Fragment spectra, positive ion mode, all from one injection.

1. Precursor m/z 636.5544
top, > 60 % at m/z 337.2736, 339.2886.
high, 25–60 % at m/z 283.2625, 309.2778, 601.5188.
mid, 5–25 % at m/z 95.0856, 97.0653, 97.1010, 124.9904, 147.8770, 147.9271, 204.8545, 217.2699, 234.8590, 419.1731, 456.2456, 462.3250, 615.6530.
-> Fragments are those of a diacylglycerol. Mass fits DG 18:1_18:2, C39H70O5, as [M+NH4]+. Double-bond positions are not determined. It comes off at 22.7 min.
Annotated peaks: 95.0856 C7H11+; 97.0653 C6H9O+; 97.1010 C7H13+; 283.2625 C18H35O2+; 309.2778 C20H37O2+; 337.2736 C21H37O3+; 339.2886 C21H39O3+; 601.5188 C39H69O4+ (loss of H2O + NH3)

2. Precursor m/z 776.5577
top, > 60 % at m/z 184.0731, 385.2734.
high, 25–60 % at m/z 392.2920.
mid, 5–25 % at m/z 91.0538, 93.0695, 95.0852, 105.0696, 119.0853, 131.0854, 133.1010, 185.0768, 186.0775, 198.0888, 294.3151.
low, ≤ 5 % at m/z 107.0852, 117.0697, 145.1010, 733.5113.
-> Composition C45H79NO7P+; not identified further. Confidence 0.99. It comes off at 21.7 min.
Annotated peaks: 91.0538 C7H7+; 93.0695 C7H9+; 95.0852 C7H11+; 105.0696 C8H9+; 107.0852 C8H11+; 117.0697 C9H9+; 119.0853 C9H11+; 131.0854 C10H11+; 133.1010 C10H13+; 145.1010 C11H13+; 184.0731 C5H15NO4P+; 198.0888 C6H17NO4P+; 294.3151 C20H40N+; 385.2734 C25H37O3+; 392.2920 C20H43NO4P+

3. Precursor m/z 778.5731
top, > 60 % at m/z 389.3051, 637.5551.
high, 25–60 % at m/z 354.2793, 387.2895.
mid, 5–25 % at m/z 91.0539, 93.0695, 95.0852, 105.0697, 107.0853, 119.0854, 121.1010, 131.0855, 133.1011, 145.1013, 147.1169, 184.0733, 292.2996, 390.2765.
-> Composition C45H81NO7P+; not identified further. Likely class: Glycerophospholipids. Confidence 1.00. It comes off at 21.8 min.
Annotated peaks: 91.0539 C7H7+; 93.0695 C7H9+; 95.0852 C7H11+; 105.0697 C8H9+; 107.0853 C8H11+; 119.0854 C9H11+; 121.1010 C9H13+; 131.0855 C10H11+; 133.1011 C10H13+; 145.1013 C11H13+; 147.1169 C11H15+; 184.0733 C5H15NO4P+; 292.2996 C20H38N+; 354.2793 C24H36NO+; 387.2895 C25H39O3+; 389.3051 C25H41O3+; 390.2765 C20H41NO4P+; 637.5551 C43H73O3+

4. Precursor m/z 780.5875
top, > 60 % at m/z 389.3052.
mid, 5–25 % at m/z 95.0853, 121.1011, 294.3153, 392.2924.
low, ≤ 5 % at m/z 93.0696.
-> Composition C45H83NO7P+; not identified further. Confidence 1.00. It comes off at 22.8 min.
Annotated peaks: 93.0696 C7H9+; 95.0853 C7H11+; 121.1011 C9H13+; 294.3153 C20H40N+; 389.3052 C25H41O3+; 392.2924 C20H43NO4P+

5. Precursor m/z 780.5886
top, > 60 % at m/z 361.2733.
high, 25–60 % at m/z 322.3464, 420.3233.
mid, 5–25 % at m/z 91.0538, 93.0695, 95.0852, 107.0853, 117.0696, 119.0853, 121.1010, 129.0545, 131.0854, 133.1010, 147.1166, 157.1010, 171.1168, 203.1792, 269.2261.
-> Composition C45H83NO7P+; not identified further. Confidence 1.00. It comes off at 23.1 min.
Annotated peaks: 91.0538 C7H7+; 93.0695 C7H9+; 95.0852 C7H11+; 107.0853 C8H11+; 117.0696 C9H9+; 119.0853 C9H11+; 121.1010 C9H13+; 129.0545 C6H9O3+; 131.0854 C10H11+; 133.1010 C10H13+; 147.1166 C11H15+; 157.1010 C12H13+; 171.1168 C13H15+; 203.1792 C15H23+; 269.2261 C20H29+; 322.3464 C22H44N+; 361.2733 C23H37O3+; 420.3233 C22H47NO4P+

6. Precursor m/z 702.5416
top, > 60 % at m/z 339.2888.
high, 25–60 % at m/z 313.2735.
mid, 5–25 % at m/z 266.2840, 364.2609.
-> Ion C39H77NO7P+, likely [M+H]+ of C39H76NO7P; structure open. Likely class: Glycerophospholipids. Confidence 0.99. It comes off at 21.8 min.
Annotated peaks: 266.2840 C18H36N+; 313.2735 C19H37O3+; 339.2888 C21H39O3+; 364.2609 C18H39NO4P+

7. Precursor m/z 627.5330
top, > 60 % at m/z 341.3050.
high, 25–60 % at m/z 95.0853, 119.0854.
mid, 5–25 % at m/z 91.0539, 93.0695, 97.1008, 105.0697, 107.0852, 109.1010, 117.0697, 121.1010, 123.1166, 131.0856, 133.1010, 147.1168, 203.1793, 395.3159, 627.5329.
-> Ion C41H71O4+, likely [M+H-H2O]+ of C41H72O5; structure open. Confidence 0.95. It comes off at 21.3 min.
Annotated peaks: 91.0539 C7H7+; 93.0695 C7H9+; 95.0853 C7H11+; 97.1008 C7H13+; 105.0697 C8H9+; 107.0852 C8H11+; 109.1010 C8H13+; 117.0697 C9H9+; 119.0854 C9H11+; 121.1010 C9H13+; 123.1166 C9H15+; 131.0856 C10H11+; 133.1010 C10H13+; 147.1168 C11H15+; 203.1793 C15H23+; 341.3050 C21H41O3+; 395.3159 C24H43O4+; 627.5329 precursor

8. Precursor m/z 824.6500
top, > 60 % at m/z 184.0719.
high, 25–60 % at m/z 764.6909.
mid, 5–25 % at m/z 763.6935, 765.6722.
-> Level 3: PC O-40:4 | C48H90NO7P | [M+H]+. Only the total of carbons and double bonds is known. It comes off at 23.0 min.
Annotated peaks: 184.0719 C9H12O4+•

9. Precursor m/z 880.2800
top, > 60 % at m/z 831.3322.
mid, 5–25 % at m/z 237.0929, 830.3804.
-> Unassigned. It comes off at 21.7 min.

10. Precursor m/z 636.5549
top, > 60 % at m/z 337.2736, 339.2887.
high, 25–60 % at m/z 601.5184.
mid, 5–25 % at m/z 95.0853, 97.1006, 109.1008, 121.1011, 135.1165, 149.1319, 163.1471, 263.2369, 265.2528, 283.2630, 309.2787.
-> DG 18:1_18:2, C39H70O5, [M+NH4]+; diacylglycerol by its class-specific fragments. It comes off at 22.5 min.
Annotated peaks: 95.0853 C7H11+; 97.1006 C7H13+; 109.1008 C8H13+; 121.1011 C9H13+; 135.1165 C10H15+; 149.1319 C11H17+; 163.1471 C12H19+; 263.2369 C18H31O+; 265.2528 C18H33O+; 283.2630 C18H35O2+; 309.2787 C20H37O2+; 337.2736 C21H37O3+; 339.2887 C21H39O3+; 601.5184 C39H69O4+ (loss of H2O + NH3)

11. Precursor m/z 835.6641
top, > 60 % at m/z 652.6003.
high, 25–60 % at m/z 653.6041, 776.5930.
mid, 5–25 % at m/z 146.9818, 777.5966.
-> Ion C47H93N2NaO6P+, likely [M+Na]+ of C47H93N2O6P; structure open. Likely class: Sphingolipids. Confidence 0.94. It comes off at 23.2 min.
Annotated peaks: 146.9818 C2H5NaO4P+; 776.5930 C44H84NNaO6P+ (loss of C3H9N)

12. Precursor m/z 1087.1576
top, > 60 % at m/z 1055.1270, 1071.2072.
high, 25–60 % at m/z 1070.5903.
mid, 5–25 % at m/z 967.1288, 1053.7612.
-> Unknown. It comes off at 22.6 min.

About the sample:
Sample origin: Homo sapiens
Mass spectrometer: LTQ Velos ETD
Sample: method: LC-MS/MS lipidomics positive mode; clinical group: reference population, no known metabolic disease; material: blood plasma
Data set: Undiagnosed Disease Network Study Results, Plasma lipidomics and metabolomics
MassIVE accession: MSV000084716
